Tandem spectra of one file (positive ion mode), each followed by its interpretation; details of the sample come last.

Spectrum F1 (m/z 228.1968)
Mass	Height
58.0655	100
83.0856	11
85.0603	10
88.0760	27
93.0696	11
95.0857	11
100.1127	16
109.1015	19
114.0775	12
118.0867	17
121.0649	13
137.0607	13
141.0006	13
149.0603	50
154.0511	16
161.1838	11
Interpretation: Ion formula C13H26NO2+; adduct and structure open. Elutes at 12.6 min.
Peaks:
  58.0655 = C3H8N+
  83.0856 = C6H11+
  88.0760 = C4H10NO+
  93.0696 = C7H9+
  95.0857 = C7H11+
  100.1127 = C6H14N+
  109.1015 = C8H13+
  118.0867 = C5H12NO2+
  121.0649 = C8H9O+

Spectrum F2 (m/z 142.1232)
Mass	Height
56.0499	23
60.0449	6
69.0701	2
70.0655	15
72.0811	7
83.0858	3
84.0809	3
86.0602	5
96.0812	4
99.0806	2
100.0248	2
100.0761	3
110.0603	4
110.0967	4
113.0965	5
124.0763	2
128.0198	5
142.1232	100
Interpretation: Ion formula C8H16NO+; adduct and structure open. Elutes at 12.5 min.
Peaks:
  56.0499 = C3H6N+ (loss of C5H10O)
  60.0449 = C2H6NO+ (loss of C6H10)
  69.0701 = C5H9+ (loss of C3H7NO)
  70.0655 = C4H8N+ (loss of C4H8O)
  72.0811 = C4H10N+ (loss of C4H6O)
  83.0858 = C6H11+ (loss of C2H5NO)
  84.0809 = C5H10N+ (loss of C3H6O)
  86.0602 = C4H8NO+ (loss of C4H8)
  96.0812 = C6H10N+ (loss of C2H6O)
  99.0806 = C6H11O+ (loss of C2H5N)
  100.0761 = C5H10NO+ (loss of C3H6)
  110.0967 = C7H12N+ (loss of CH4O)
  113.0965 = C7H13O+ (loss of CH3N)
  142.1232 = C8H16NO+ (precursor)

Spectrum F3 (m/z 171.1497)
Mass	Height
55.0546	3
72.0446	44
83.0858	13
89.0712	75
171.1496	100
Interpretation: Likely formula C9H18N2O ([M+H]+, ion C9H19N2O+). Elutes at 12.6 min.
Possible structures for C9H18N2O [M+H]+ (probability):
  28% 3-Cyclohexyl-1,1-dimethylurea, CN(C)C(=O)NC1CCCCC1
  72% none of these
Peaks:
  55.0546 = C4H7+
  72.0446 = C3H6NO+ (loss of C6H13N)
  83.0858 = C6H11+ (loss of C3H8N2O)
  89.0712 = C3H9N2O+ (loss of C6H10)
  171.1496 = C9H19N2O+ (precursor)

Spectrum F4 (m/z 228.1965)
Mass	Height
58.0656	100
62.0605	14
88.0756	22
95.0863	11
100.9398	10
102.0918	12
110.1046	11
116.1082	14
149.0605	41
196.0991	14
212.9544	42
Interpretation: Ion formula C13H26NO2+; adduct and structure open. Elutes at 12.6 min.
Peaks:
  58.0656 = C3H8N+
  62.0605 = C2H8NO+
  88.0756 = C4H10NO+
  95.0863 = C7H11+
  102.0918 = C5H12NO+
  116.1082 = C6H14NO+

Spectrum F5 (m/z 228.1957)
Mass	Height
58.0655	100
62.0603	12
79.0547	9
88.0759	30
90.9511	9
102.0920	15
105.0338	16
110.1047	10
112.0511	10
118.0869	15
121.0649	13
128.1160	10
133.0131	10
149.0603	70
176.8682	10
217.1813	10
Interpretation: Ion formula C13H26NO2+; adduct and structure open. Elutes at 12.5 min.
Peaks:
  58.0655 = C3H8N+
  62.0603 = C2H8NO+
  79.0547 = C6H7+
  88.0759 = C4H10NO+
  102.0920 = C5H12NO+
  118.0869 = C5H12NO2+
  121.0649 = C8H9O+

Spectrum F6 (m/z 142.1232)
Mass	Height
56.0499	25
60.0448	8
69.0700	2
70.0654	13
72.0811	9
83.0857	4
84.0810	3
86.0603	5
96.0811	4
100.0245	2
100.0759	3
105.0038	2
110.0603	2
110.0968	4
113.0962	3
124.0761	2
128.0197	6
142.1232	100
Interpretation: Ion formula C8H16NO+; adduct and structure open. Elutes at 12.6 min.
Peaks:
  56.0499 = C3H6N+ (loss of C5H10O)
  60.0448 = C2H6NO+ (loss of C6H10)
  69.0700 = C5H9+ (loss of C3H7NO)
  70.0654 = C4H8N+ (loss of C4H8O)
  72.0811 = C4H10N+ (loss of C4H6O)
  83.0857 = C6H11+ (loss of C2H5NO)
  84.0810 = C5H10N+ (loss of C3H6O)
  86.0603 = C4H8NO+ (loss of C4H8)
  96.0811 = C6H10N+ (loss of C2H6O)
  100.0759 = C5H10NO+ (loss of C3H6)
  110.0968 = C7H12N+ (loss of CH4O)
  113.0962 = C7H13O+ (loss of CH3N)
  142.1232 = C8H16NO+ (precursor)

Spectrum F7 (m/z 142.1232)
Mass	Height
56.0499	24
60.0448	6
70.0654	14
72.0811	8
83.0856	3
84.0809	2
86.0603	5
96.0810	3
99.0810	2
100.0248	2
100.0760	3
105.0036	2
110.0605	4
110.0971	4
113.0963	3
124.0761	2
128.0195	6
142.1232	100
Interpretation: Ion formula C8H16NO+; adduct and structure open. Elutes at 12.5 min.
Peaks:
  56.0499 = C3H6N+ (loss of C5H10O)
  60.0448 = C2H6NO+ (loss of C6H10)
  70.0654 = C4H8N+ (loss of C4H8O)
  72.0811 = C4H10N+ (loss of C4H6O)
  83.0856 = C6H11+ (loss of C2H5NO)
  84.0809 = C5H10N+ (loss of C3H6O)
  86.0603 = C4H8NO+ (loss of C4H8)
  96.0810 = C6H10N+ (loss of C2H6O)
  99.0810 = C6H11O+ (loss of C2H5N)
  100.0760 = C5H10NO+ (loss of C3H6)
  110.0971 = C7H12N+ (loss of CH4O)
  113.0963 = C7H13O+ (loss of CH3N)
  142.1232 = C8H16NO+ (precursor)

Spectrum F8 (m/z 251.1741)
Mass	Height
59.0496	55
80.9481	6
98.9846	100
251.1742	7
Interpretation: No annotation. Elutes at 12.4 min.

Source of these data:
Mass spectrometer: Q Exactive
Preparation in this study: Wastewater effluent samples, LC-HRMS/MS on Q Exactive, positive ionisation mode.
Method: positive mode LC-MS/MS Q Exactive
Material: wastewater effluent
Study: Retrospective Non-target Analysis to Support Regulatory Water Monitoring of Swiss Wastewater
Keywords: wastewater, wastewater effluent
MassIVE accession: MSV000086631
